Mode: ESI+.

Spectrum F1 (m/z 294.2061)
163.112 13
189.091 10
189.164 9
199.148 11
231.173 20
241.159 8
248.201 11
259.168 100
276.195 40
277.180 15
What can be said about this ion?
The ion is C17H28NO3+. Confidence 0.99. Observed at 3391 s.
Assigned peaks: 163.112 C11H15O+; 189.164 C14H21+; 199.148 C15H19+ (loss of C2H9NO3); 231.173 C16H23O+ (loss of CH5NO2); 241.159 C17H21O+ (loss of 2 H2O + NH3); 248.201 C16H26NO+ (loss of CH2O2); 259.168 C17H23O2+ (loss of H2O + NH3); 276.195 C17H26NO2+ (loss of H2O); 277.180 C17H25O3+ (loss of NH3)

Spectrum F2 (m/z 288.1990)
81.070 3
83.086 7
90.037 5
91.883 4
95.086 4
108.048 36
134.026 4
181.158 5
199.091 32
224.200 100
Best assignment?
No annotation. Observed at 3398 s.

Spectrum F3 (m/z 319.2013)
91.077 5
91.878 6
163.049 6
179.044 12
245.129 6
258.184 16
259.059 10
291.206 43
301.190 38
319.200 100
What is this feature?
Likely formula C18H26N2O3 ([M+H]+, ion C18H27N2O3+). Confidence 0.72. Observed at 3401 s.
Assigned peaks: 163.049 C8H7N2O2+; 179.044 C8H7N2O3+; 245.129 C14H17N2O2+ (loss of C4H10O); 258.184 C17H24NO+ (loss of CH3NO2); 291.206 C17H27N2O2+ (loss of CO); 301.190 C18H25N2O2+ (loss of H2O); 319.200 C18H27N2O3+ (precursor)

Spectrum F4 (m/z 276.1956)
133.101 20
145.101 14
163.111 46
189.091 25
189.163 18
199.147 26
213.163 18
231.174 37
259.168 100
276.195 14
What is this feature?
Tentative composition C17H26NO2+. Confidence 0.56. Observed at 3421 s.
Assigned peaks: 133.101 C10H13+; 145.101 C11H13+; 163.111 C11H15O+; 189.091 C12H13O2+ (loss of C5H13N); 189.163 C14H21+ (loss of C3H5NO2); 199.147 C15H19+ (loss of C2H7NO2); 213.163 C16H21+ (loss of CH5NO2); 231.174 C16H23O+ (loss of CH3NO); 259.168 C17H23O2+ (loss of NH3); 276.195 C17H26NO2+ (precursor)

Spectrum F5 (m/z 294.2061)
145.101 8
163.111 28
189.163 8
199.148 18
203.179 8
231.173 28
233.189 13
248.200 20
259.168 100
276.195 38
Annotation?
The ion is C17H28NO3+. Confidence 0.99. Observed at 3422 s.
Assigned peaks: 145.101 C11H13+; 163.111 C11H15O+; 189.163 C14H21+; 199.148 C15H19+ (loss of C2H9NO3); 203.179 C15H23+ (loss of C2H5NO3); 231.173 C16H23O+ (loss of CH5NO2); 233.189 C16H25O+ (loss of CH3NO2); 248.200 C16H26NO+ (loss of CH2O2); 259.168 C17H23O2+ (loss of H2O + NH3); 276.195 C17H26NO2+ (loss of H2O)

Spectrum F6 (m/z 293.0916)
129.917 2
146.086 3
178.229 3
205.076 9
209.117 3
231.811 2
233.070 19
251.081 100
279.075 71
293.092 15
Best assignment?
Likely formula C17H12N2O3 ([M+H]+, ion C17H13N2O3+). Confidence 0.99. Observed at 3478 s.
Assigned peaks: 205.076 C14H9N2+ (loss of C3H4O3); 233.070 C15H9N2O+ (loss of C2H4O2); 251.081 C15H11N2O2+ (loss of C2H2O); 279.075 C16H11N2O3+ (loss of CH2); 293.092 C17H13N2O3+ (precursor)
Candidates for C17H12N2O3 [M+H]+, with the chance of each: methyl 1-(furan-3-yl)-9H-pyrido[3,4-b]indole-3-carboxylate, COC(=O)c1cc2c([nH]c3ccccc32)c(-c2ccoc2)n1 38%; methyl 1-(furan-2-yl)-9H-pyrido[3,4-b]indole-3-carboxylate, COC(=O)c1cc2c([nH]c3ccccc32)c(-c2ccco2)n1 21%; not listed 41%

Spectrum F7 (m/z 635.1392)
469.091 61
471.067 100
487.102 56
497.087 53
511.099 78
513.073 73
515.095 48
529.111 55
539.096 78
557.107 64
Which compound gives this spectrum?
Likely formula C32H26O14 ([M+H]+, ion C32H27O14+). Confidence 0.98. Observed at 3489 s.
Assigned peaks: 469.091 C27H17O8+; 471.067 C26H15O9+; 487.102 C27H19O9+; 497.087 C28H17O9+; 511.099 C29H19O9+; 515.095 C28H19O10+; 529.111 C29H21O10+; 539.096 C30H19O10+ (loss of C2H8O4); 557.107 C30H21O11+ (loss of C2H6O3)
Candidates for C32H26O14 [M+H]+, with the chance of each: Actinorhodin, CC1OC(CC(=O)O)Cc2c(O)c3c(c(O)c21)C(=O)C(C1=CC(=O)c2c(O)c4c(c(O)c2C1=O)C(C)OC(CC(=O)O)C4)=CC3=O 26%; CC1OC(CC(=O)O)Cc2c1c(O)c1c(O)cc(-c3cc(=O)c4c(=O)c5c(c(=O)c=4c3=O)CC(CC(=O)O)OC5C)c(O)c1c2O 4%; not listed 70%

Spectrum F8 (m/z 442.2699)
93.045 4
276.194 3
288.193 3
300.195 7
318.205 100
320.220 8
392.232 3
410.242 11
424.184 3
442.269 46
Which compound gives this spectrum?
No annotation. Observed at 3501 s.

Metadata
Organism or sample type: Streptomyces coelicolor
Acquired on: Diones UltiMate 3000
Preparation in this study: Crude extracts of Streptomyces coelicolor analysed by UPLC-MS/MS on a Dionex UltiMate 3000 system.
Study: Streptomyces data August 2019
